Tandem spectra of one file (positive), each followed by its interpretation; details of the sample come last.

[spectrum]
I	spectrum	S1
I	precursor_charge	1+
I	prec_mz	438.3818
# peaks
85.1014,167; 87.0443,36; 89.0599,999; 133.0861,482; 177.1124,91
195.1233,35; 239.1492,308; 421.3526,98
Likely formula C23H48O6 ([M+NH4]+, ion C23H52NO6+). Class: Organooxygen compounds. RT 6.9 min.
Possible structures for C23H48O6 [M+NH4]+ (probability): 2-[2-[2-[2-(2-tridecoxyethoxy)ethoxy]ethoxy]ethoxy]ethanol, CCCCCCCCCCCCCOCCOCCOCCOCCOCCO: 0.30; something else: 0.70
Annotated peaks: m/z 421.3526 C23H49O6+ loss of NH3; m/z 239.1492 C10H23O6+ loss of C13H29N; m/z 85.1014 C6H13+

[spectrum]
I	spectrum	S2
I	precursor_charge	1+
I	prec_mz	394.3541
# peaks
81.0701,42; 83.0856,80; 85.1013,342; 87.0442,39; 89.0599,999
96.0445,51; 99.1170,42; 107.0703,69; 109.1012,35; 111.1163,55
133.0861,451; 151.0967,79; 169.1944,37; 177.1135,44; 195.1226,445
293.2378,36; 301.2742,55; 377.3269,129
Likely formula C21H44O5 ([M+NH4]+, ion C21H48NO5+). Class: Organooxygen compounds. RT 6.9 min.
Possible structures for C21H44O5 [M+NH4]+ (probability): 2-[2-[2-(2-tridecoxyethoxy)ethoxy]ethoxy]ethanol, CCCCCCCCCCCCCOCCOCCOCCOCCO: 0.39; 2-[2-[2-[2-(11-methyldodecoxy)ethoxy]ethoxy]ethoxy]ethanol, CC(C)CCCCCCCCCCOCCOCCOCCOCCO: 0.11; CCCCCCCCCC(C)CCOCCOCCOCCOCCO (in silico): 0.03; something else: 0.47
Annotated peaks: m/z 377.3269 C21H45O5+ loss of NH3; m/z 301.2742 C18H37O3+ loss of C3H11NO2; m/z 195.1226 C8H19O5+ loss of C13H29N; m/z 151.0967 C6H15O4+; m/z 111.1163 C8H15+; m/z 107.0703 C4H11O3+; m/z 99.1170 C7H15+; m/z 85.1013 C6H13+; m/z 83.0856 C6H11+; m/z 81.0701 C6H9+

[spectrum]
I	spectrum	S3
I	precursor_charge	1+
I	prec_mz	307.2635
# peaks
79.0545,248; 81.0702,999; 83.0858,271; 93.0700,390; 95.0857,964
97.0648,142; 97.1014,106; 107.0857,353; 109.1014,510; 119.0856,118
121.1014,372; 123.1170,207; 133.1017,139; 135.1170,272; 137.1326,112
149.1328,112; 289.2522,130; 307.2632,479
The ion is C20H35O2+. Class: Fatty Acyls. RT 6.9 min.
Annotated peaks: m/z 307.2632 C20H35O2+ (precursor); m/z 289.2522 C20H33O+ loss of H2O; m/z 149.1328 C11H17+ loss of C9H18O2; m/z 137.1326 C10H17+ loss of C10H18O2; m/z 135.1170 C10H15+ loss of C10H20O2; m/z 133.1017 C10H13+ loss of C10H22O2; m/z 123.1170 C9H15+ loss of C11H20O2; m/z 121.1014 C9H13+ loss of C11H22O2; m/z 119.0856 C9H11+ loss of C11H24O2; m/z 109.1014 C8H13+ loss of C12H22O2; m/z 107.0857 C8H11+; m/z 97.1014 C7H13+; m/z 97.0648 C6H9O+; m/z 95.0857 C7H11+; m/z 93.0700 C7H9+; m/z 83.0858 C6H11+; m/z 81.0702 C6H9+; m/z 79.0545 C6H7+

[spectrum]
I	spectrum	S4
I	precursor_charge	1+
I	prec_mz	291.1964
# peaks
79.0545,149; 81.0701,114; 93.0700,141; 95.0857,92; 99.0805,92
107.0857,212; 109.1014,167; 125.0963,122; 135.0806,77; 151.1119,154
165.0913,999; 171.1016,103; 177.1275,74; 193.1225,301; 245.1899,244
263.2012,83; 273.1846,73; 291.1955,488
The ion is C18H27O3+. RT 6.9 min.
Annotated peaks: m/z 291.1955 C18H27O3+ (precursor); m/z 273.1846 C18H25O2+ loss of H2O; m/z 263.2012 C17H27O2+ loss of CO; m/z 245.1899 C17H25O+ loss of CH2O2; m/z 193.1225 C12H17O2+ loss of C6H10O; m/z 177.1275 C12H17O+ loss of C6H10O2; m/z 171.1016 C9H15O3+ loss of C9H12; m/z 165.0913 C10H13O2+ loss of C8H14O; m/z 151.1119 C10H15O+ loss of C8H12O2; m/z 135.0806 C9H11O+ loss of C9H16O2; m/z 125.0963 C8H13O+ loss of C10H14O2; m/z 109.1014 C8H13+ loss of C10H14O3; m/z 107.0857 C8H11+ loss of C10H16O3; m/z 99.0805 C6H11O+ loss of C12H16O2; m/z 95.0857 C7H11+ loss of C11H16O3; m/z 93.0700 C7H9+ loss of C11H18O3; m/z 81.0701 C6H9+; m/z 79.0545 C6H7+

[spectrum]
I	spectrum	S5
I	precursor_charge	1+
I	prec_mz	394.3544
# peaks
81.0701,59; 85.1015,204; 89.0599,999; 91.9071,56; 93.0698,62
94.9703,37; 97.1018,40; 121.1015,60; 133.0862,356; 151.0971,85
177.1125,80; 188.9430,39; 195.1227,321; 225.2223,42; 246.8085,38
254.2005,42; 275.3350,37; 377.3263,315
Likely formula C21H44O5 ([M+NH4]+, ion C21H48NO5+). Class: Organooxygen compounds. RT 7.0 min.
Possible structures for C21H44O5 [M+NH4]+ (probability): 2-[2-[2-(2-tridecoxyethoxy)ethoxy]ethoxy]ethanol, CCCCCCCCCCCCCOCCOCCOCCOCCO: 0.13; 2-[2-[2-(2-tridecan-7-yloxyethoxy)ethoxy]ethoxy]ethanol, CCCCCCC(CCCCCC)OCCOCCOCCOCCO: 0.06; CCCCCCCCCCCC(C)OCCOCCOCCOCCO (in silico): 0.04; something else: 0.77
Annotated peaks: m/z 377.3263 C21H45O5+ loss of NH3; m/z 195.1227 C8H19O5+ loss of C13H29N; m/z 151.0971 C6H15O4+; m/z 121.1015 C9H13+; m/z 97.1018 C7H13+; m/z 93.0698 C7H9+; m/z 85.1015 C6H13+; m/z 81.0701 C6H9+

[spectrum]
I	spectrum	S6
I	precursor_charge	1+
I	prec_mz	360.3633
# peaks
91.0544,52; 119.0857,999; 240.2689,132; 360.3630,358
The ion is C25H46N+. Class: Benzene and substituted derivatives. RT 7.0 min.
Annotated peaks: m/z 360.3630 C25H46N+ (precursor); m/z 240.2689 C16H34N+ loss of C9H12; m/z 119.0857 C9H11+; m/z 91.0544 C7H7+

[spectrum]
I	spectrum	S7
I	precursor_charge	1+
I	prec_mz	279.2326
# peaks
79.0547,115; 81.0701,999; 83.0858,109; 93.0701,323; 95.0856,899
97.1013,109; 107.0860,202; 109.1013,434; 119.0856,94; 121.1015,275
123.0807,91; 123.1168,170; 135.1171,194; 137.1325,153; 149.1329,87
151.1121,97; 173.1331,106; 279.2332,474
The ion is C18H31O2+. Class: Fatty Acyls. RT 7.1 min.
Annotated peaks: m/z 279.2332 C18H31O2+ (precursor); m/z 151.1121 C10H15O+ loss of C8H16O; m/z 149.1329 C11H17+ loss of C7H14O2; m/z 137.1325 C10H17+ loss of C8H14O2; m/z 135.1171 C10H15+ loss of C8H16O2; m/z 123.1168 C9H15+ loss of C9H16O2; m/z 123.0807 C8H11O+ loss of C10H20O; m/z 121.1015 C9H13+ loss of C9H18O2; m/z 119.0856 C9H11+ loss of C9H20O2; m/z 109.1013 C8H13+ loss of C10H18O2; m/z 107.0860 C8H11+ loss of C10H20O2; m/z 97.1013 C7H13+ loss of C11H18O2; m/z 95.0856 C7H11+ loss of C11H20O2; m/z 93.0701 C7H9+ loss of C11H22O2; m/z 83.0858 C6H11+ loss of C12H20O2; m/z 81.0701 C6H9+ loss of C12H22O2; m/z 79.0547 C6H7+

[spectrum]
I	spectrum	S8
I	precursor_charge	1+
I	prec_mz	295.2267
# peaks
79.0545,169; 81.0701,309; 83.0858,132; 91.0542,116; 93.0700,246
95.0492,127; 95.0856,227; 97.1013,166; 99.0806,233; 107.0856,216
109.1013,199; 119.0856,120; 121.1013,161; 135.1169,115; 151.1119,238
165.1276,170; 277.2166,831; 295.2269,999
The ion is C18H31O3+. Class: Fatty Acyls. RT 7.2 min.
Annotated peaks: m/z 295.2269 C18H31O3+ (precursor); m/z 277.2166 C18H29O2+ loss of H2O; m/z 165.1276 C11H17O+ loss of C7H14O2; m/z 151.1119 C10H15O+ loss of C8H16O2; m/z 135.1169 C10H15+ loss of C8H16O3; m/z 121.1013 C9H13+ loss of C9H18O3; m/z 119.0856 C9H11+ loss of C9H20O3; m/z 109.1013 C8H13+ loss of C10H18O3; m/z 107.0856 C8H11+ loss of C10H20O3; m/z 99.0806 C6H11O+ loss of C12H20O2; m/z 97.1013 C7H13+ loss of C11H18O3; m/z 95.0856 C7H11+; m/z 95.0492 C6H7O+; m/z 93.0700 C7H9+; m/z 91.0542 C7H7+; m/z 83.0858 C6H11+; m/z 81.0701 C6H9+; m/z 79.0545 C6H7+

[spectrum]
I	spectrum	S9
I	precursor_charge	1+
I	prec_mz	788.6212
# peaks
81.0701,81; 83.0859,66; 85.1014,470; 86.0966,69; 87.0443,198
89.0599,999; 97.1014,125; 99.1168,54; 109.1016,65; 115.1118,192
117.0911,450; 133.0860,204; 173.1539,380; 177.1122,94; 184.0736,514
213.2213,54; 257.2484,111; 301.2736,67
Level 3: PC 36:1 | C44H86NO8P | [M+H]+. RT 7.3 min.
Annotated peaks: m/z 301.2736 C18H37O3+; m/z 257.2484 C16H33O2+; m/z 213.2213 C14H29O+; m/z 184.0736 C5H15NO4P+; m/z 173.1539 C10H21O2+; m/z 117.0911 C6H13O2+; m/z 115.1118 C7H15O+; m/z 109.1016 C8H13+; m/z 99.1168 C7H15+; m/z 97.1014 C7H13+; m/z 87.0443 C4H7O2+; m/z 86.0966 C5H12N+; m/z 85.1014 C6H13+; m/z 83.0859 C6H11+; m/z 81.0701 C6H9+

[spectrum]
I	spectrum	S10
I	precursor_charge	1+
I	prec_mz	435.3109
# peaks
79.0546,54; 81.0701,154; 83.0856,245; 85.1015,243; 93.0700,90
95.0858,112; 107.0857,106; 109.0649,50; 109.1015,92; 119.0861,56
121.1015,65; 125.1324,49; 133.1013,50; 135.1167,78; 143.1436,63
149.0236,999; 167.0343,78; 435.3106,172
Ion formula probably C26H43O5+. This ion alone may not settle the call. RT 7.3 min.
Annotated peaks: m/z 435.3106 C26H43O5+ (precursor); m/z 167.0343 C8H7O4+; m/z 149.0236 C8H5O3+; m/z 143.1436 C9H19O+; m/z 135.1167 C10H15+; m/z 133.1013 C10H13+; m/z 125.1324 C9H17+; m/z 121.1015 C9H13+; m/z 119.0861 C9H11+; m/z 109.1015 C8H13+; m/z 109.0649 C7H9O+; m/z 107.0857 C8H11+; m/z 95.0858 C7H11+; m/z 93.0700 C7H9+; m/z 85.1015 C6H13+; m/z 83.0856 C6H11+; m/z 81.0701 C6H9+; m/z 79.0546 C6H7+

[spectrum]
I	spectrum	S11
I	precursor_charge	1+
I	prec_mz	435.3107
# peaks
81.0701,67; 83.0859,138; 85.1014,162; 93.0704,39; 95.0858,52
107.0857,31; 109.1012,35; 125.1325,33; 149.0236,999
Ion formula probably C26H43O5+. This ion alone may not settle the call. RT 7.4 min.
Annotated peaks: m/z 149.0236 C8H5O3+; m/z 95.0858 C7H11+; m/z 85.1014 C6H13+; m/z 83.0859 C6H11+; m/z 81.0701 C6H9+

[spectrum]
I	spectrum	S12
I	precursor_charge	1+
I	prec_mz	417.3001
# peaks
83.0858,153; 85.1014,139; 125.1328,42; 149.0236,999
Ion formula probably C26H41O4+. RT 7.5 min.
Annotated peaks: m/z 149.0236 C8H5O3+; m/z 125.1328 C9H17+; m/z 85.1014 C6H13+; m/z 83.0858 C6H11+

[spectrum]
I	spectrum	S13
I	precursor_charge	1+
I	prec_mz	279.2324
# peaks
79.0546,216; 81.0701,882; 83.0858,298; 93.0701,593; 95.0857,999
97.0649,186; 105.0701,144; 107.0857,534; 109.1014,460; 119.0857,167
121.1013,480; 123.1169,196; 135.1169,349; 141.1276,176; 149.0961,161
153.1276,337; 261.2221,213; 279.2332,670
The ion is C18H31O2+. RT 7.5 min.
Annotated peaks: m/z 279.2332 C18H31O2+ (precursor); m/z 261.2221 C18H29O+ loss of H2O; m/z 153.1276 C10H17O+ loss of C8H14O; m/z 149.0961 C10H13O+ loss of C8H18O; m/z 141.1276 C9H17O+ loss of C9H14O; m/z 135.1169 C10H15+ loss of C8H16O2; m/z 123.1169 C9H15+ loss of C9H16O2; m/z 121.1013 C9H13+ loss of C9H18O2; m/z 119.0857 C9H11+ loss of C9H20O2; m/z 109.1014 C8H13+ loss of C10H18O2; m/z 107.0857 C8H11+ loss of C10H20O2; m/z 105.0701 C8H9+ loss of C10H22O2; m/z 97.0649 C6H9O+ loss of C12H22O; m/z 95.0857 C7H11+ loss of C11H20O2; m/z 93.0701 C7H9+ loss of C11H22O2; m/z 83.0858 C6H11+ loss of C12H20O2; m/z 81.0701 C6H9+ loss of C12H22O2; m/z 79.0546 C6H7+

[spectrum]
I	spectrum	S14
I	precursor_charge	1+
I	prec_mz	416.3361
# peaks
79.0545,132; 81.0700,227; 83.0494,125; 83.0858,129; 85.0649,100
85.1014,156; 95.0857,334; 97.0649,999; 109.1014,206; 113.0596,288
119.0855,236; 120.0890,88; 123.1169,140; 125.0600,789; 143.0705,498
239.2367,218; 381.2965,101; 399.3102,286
Likely formula C23H42O5 ([M+NH4]+, ion C23H46NO5+). Class: Fatty Acyls. RT 7.5 min.
Annotated peaks: m/z 399.3102 C23H43O5+ loss of NH3; m/z 239.2367 C16H31O+ loss of C7H15NO4; m/z 143.0705 C7H11O3+; m/z 125.0600 C7H9O2+; m/z 123.1169 C9H15+; m/z 119.0855 C9H11+; m/z 113.0596 C6H9O2+; m/z 109.1014 C8H13+; m/z 97.0649 C6H9O+; m/z 95.0857 C7H11+; m/z 85.1014 C6H13+; m/z 85.0649 C5H9O+; m/z 83.0858 C6H11+; m/z 83.0494 C5H7O+; m/z 81.0700 C6H9+; m/z 79.0545 C6H7+

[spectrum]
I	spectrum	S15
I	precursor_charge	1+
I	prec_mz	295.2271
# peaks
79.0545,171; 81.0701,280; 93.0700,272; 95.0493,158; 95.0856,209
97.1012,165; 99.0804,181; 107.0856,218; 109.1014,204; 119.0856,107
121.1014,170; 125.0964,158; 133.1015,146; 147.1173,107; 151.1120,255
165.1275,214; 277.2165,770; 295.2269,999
The ion is C18H31O3+. RT 7.7 min.
Annotated peaks: m/z 295.2269 C18H31O3+ (precursor); m/z 277.2165 C18H29O2+ loss of H2O; m/z 165.1275 C11H17O+ loss of C7H14O2; m/z 151.1120 C10H15O+ loss of C8H16O2; m/z 147.1173 C11H15+ loss of C7H16O3; m/z 133.1015 C10H13+ loss of C8H18O3; m/z 125.0964 C8H13O+ loss of C10H18O2; m/z 121.1014 C9H13+ loss of C9H18O3; m/z 119.0856 C9H11+ loss of C9H20O3; m/z 109.1014 C8H13+ loss of C10H18O3; m/z 107.0856 C8H11+ loss of C10H20O3; m/z 99.0804 C6H11O+ loss of C12H20O2; m/z 97.1012 C7H13+ loss of C11H18O3; m/z 95.0856 C7H11+; m/z 95.0493 C6H7O+; m/z 93.0700 C7H9+; m/z 81.0701 C6H9+; m/z 79.0545 C6H7+

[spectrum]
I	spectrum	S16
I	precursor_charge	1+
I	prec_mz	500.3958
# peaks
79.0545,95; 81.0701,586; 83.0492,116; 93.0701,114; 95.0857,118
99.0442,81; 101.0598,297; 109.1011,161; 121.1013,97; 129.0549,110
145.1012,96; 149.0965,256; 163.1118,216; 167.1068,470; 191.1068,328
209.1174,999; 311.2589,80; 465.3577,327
Likely formula C28H50O6 ([M+NH4]+, ion C28H54NO6+). RT 7.8 min.
Annotated peaks: m/z 465.3577 C28H49O5+ loss of H2O + NH3; m/z 311.2589 C19H35O3+ loss of C9H19NO3; m/z 209.1174 C12H17O3+; m/z 191.1068 C12H15O2+; m/z 167.1068 C10H15O2+; m/z 163.1118 C11H15O+; m/z 149.0965 C10H13O+; m/z 145.1012 C11H13+; m/z 129.0549 C6H9O3+; m/z 121.1013 C9H13+; m/z 109.1011 C8H13+; m/z 101.0598 C5H9O2+; m/z 99.0442 C5H7O2+; m/z 95.0857 C7H11+; m/z 93.0701 C7H9+; m/z 83.0492 C5H7O+; m/z 81.0701 C6H9+; m/z 79.0545 C6H7+

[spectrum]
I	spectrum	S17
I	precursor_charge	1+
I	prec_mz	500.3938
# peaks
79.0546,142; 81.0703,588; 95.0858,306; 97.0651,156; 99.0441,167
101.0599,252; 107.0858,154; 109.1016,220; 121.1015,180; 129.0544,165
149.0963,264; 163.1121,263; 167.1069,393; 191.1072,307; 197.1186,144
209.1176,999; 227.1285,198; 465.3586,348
Likely formula C28H50O6 ([M+NH4]+, ion C28H54NO6+). RT 7.9 min.
Annotated peaks: m/z 465.3586 C28H49O5+ loss of H2O + NH3; m/z 227.1285 C12H19O4+; m/z 209.1176 C12H17O3+; m/z 191.1072 C12H15O2+; m/z 167.1069 C10H15O2+; m/z 163.1121 C11H15O+; m/z 149.0963 C10H13O+; m/z 129.0544 C6H9O3+; m/z 121.1015 C9H13+; m/z 109.1016 C8H13+; m/z 107.0858 C8H11+; m/z 101.0599 C5H9O2+; m/z 99.0441 C5H7O2+; m/z 97.0651 C6H9O+; m/z 95.0858 C7H11+; m/z 81.0703 C6H9+; m/z 79.0546 C6H7+

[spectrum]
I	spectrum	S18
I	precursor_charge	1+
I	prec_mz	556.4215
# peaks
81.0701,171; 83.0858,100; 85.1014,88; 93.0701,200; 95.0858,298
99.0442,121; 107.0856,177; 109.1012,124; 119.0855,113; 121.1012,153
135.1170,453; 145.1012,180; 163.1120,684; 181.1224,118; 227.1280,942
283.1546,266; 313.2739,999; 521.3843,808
Likely formula C31H54O7 ([M+NH4]+, ion C31H58NO7+). Class: Glycerolipids. RT 8.0 min.
Annotated peaks: m/z 521.3843 C31H53O6+ loss of H2O + NH3; m/z 313.2739 C19H37O3+; m/z 283.1546 C15H23O5+; m/z 227.1280 C12H19O4+; m/z 181.1224 C11H17O2+; m/z 163.1120 C11H15O+; m/z 145.1012 C11H13+; m/z 135.1170 C10H15+; m/z 121.1012 C9H13+; m/z 119.0855 C9H11+; m/z 109.1012 C8H13+; m/z 107.0856 C8H11+; m/z 99.0442 C5H7O2+; m/z 95.0858 C7H11+; m/z 93.0701 C7H9+; m/z 85.1014 C6H13+; m/z 83.0858 C6H11+; m/z 81.0701 C6H9+

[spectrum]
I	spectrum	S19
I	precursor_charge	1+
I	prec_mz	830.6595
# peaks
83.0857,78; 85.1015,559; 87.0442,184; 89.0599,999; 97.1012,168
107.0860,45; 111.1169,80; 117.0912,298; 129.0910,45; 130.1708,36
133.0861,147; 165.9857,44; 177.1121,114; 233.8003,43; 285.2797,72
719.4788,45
Likely formula C43H88O13 ([M+NH4]+, ion C43H92NO13+). Class: Organooxygen compounds. RT 8.2 min.
Annotated peaks: m/z 285.2797 C18H37O2+; m/z 177.1121 C8H17O4+; m/z 133.0861 C6H13O3+; m/z 129.0910 C7H13O2+; m/z 117.0912 C6H13O2+; m/z 111.1169 C8H15+; m/z 107.0860 C8H11+; m/z 97.1012 C7H13+; m/z 89.0599 C4H9O2+; m/z 87.0442 C4H7O2+; m/z 85.1015 C6H13+; m/z 83.0857 C6H11+

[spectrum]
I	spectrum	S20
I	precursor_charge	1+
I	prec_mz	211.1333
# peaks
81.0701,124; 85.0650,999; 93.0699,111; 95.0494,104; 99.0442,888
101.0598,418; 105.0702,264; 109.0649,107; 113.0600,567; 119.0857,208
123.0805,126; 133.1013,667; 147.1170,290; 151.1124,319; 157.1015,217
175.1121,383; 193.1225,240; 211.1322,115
The ion is C12H19O3+. RT 8.3 min.
Annotated peaks: m/z 211.1322 C12H19O3+ (precursor); m/z 193.1225 C12H17O2+ loss of H2O; m/z 175.1121 C12H15O+ loss of 2 H2O; m/z 157.1015 C12H13+ loss of 3 H2O; m/z 151.1124 C10H15O+ loss of C2H4O2; m/z 147.1170 C11H15+ loss of CH2O2 + H2O; m/z 133.1013 C10H13+ loss of C2H6O3; m/z 123.0805 C8H11O+ loss of C4H8O2; m/z 119.0857 C9H11+ loss of C3H8O3; m/z 113.0600 C6H9O2+ loss of C6H10O; m/z 109.0649 C7H9O+ loss of C5H10O2; m/z 105.0702 C8H9+ loss of C4H10O3; m/z 101.0598 C5H9O2+ loss of C7H10O; m/z 99.0442 C5H7O2+ loss of C7H12O; m/z 95.0494 C6H7O+ loss of C6H12O2; m/z 93.0699 C7H9+ loss of C5H10O3; m/z 85.0650 C5H9O+ loss of C7H10O2; m/z 81.0701 C6H9+ loss of C6H10O3

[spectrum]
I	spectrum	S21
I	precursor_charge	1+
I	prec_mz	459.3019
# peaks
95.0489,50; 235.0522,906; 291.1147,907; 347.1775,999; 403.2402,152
Likely formula C28H43O3P ([M+H]+, ion C28H44O3P+). Class: Benzene and substituted derivatives. RT 8.5 min.
Possible structures for C28H43O3P [M+H]+ (probability): bis(2,4-ditert-butylphenyl) hydrogen phosphite, CC(C)(C)c1ccc(OP(O)Oc2ccc(C(C)(C)C)cc2C(C)(C)C)c(C(C)(C)C)c1: 0.49; bis(3,5-ditert-butylphenyl) hydrogen phosphite, CC(C)(C)c1cc(OP(O)Oc2cc(C(C)(C)C)cc(C(C)(C)C)c2)cc(C(C)(C)C)c1: 0.03; bis(3,4-ditert-butylphenyl) hydrogen phosphite, CC(C)(C)c1ccc(OP(O)Oc2ccc(C(C)(C)C)c(C(C)(C)C)c2)cc1C(C)(C)C: 0.03; something else: 0.45
Annotated peaks: m/z 403.2402 C24H36O3P+ loss of C4H8; m/z 347.1775 C20H28O3P+ loss of C8H16; m/z 291.1147 C16H20O3P+ loss of C12H24; m/z 235.0522 C12H12O3P+

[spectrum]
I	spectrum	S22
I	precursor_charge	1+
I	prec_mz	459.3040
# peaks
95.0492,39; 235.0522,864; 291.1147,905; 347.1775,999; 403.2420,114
Likely formula C28H43O3P ([M+H]+, ion C28H44O3P+). Class: Benzene and substituted derivatives. RT 8.5 min.
Possible structures for C28H43O3P [M+H]+ (probability): bis(2,4-ditert-butylphenyl) hydrogen phosphite, CC(C)(C)c1ccc(OP(O)Oc2ccc(C(C)(C)C)cc2C(C)(C)C)c(C(C)(C)C)c1: 0.49; bis(3,5-ditert-butylphenyl) hydrogen phosphite, CC(C)(C)c1cc(OP(O)Oc2cc(C(C)(C)C)cc(C(C)(C)C)c2)cc(C(C)(C)C)c1: 0.03; bis(3,4-ditert-butylphenyl) hydrogen phosphite, CC(C)(C)c1ccc(OP(O)Oc2ccc(C(C)(C)C)c(C(C)(C)C)c2)cc1C(C)(C)C: 0.03; something else: 0.45
Annotated peaks: m/z 347.1775 C20H28O3P+ loss of C8H16; m/z 291.1147 C16H20O3P+ loss of C12H24; m/z 235.0522 C12H12O3P+

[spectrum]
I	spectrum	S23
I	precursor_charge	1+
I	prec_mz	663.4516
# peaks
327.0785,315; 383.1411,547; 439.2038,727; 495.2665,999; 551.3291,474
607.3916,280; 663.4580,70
C42H63O4P, seen as [M+H]+; assigned to Tris(2,4-di-tert-butylphenyl)phosphate, CC(C)(C)c1ccc(OP(=O)(Oc2ccc(C(C)(C)C)cc2C(C)(C)C)Oc2ccc(C(C)(C)C)cc2C(C)(C)C)c(C(C)(C)C)c1. Class: Organic phosphoric acids and derivatives. RT 8.7 min.
Possible structures for C42H63O4P [M+H]+ (probability): Tris(2,4-di-tert-butylphenyl)phosphate, CC(C)(C)c1ccc(OP(=O)(Oc2ccc(C(C)(C)C)cc2C(C)(C)C)Oc2ccc(C(C)(C)C)cc2C(C)(C)C)c(C(C)(C)C)c1: 0.90; something else: 0.10
Annotated peaks: m/z 663.4580 C42H64O4P+ (precursor); m/z 607.3916 C38H56O4P+ loss of C4H8; m/z 551.3291 C34H48O4P+ loss of C8H16; m/z 495.2665 C30H40O4P+ loss of C12H24; m/z 439.2038 C26H32O4P+; m/z 383.1411 C22H24O4P+; m/z 327.0785 C18H16O4P+

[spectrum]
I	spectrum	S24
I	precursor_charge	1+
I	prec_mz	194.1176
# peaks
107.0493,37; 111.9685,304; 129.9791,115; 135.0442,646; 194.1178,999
The ion is C11H16NO2+. RT 9.8 min.
Possible structures for C11H16NO2 [M]+ (probability): (4-carboxyphenyl)methyl-trimethylazanium, C[N+](C)(C)Cc1ccc(C(=O)O)cc1: 0.32; something else: 0.68
Annotated peaks: m/z 194.1178 C11H16NO2+ (precursor); m/z 135.0442 C8H7O2+ loss of C3H9N; m/z 107.0493 C7H7O+ loss of C4H9NO

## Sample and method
Study organism: Homo sapiens
Instrument: Q Exactive
Run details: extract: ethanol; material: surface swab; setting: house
Dataset: Homechem LCMS data
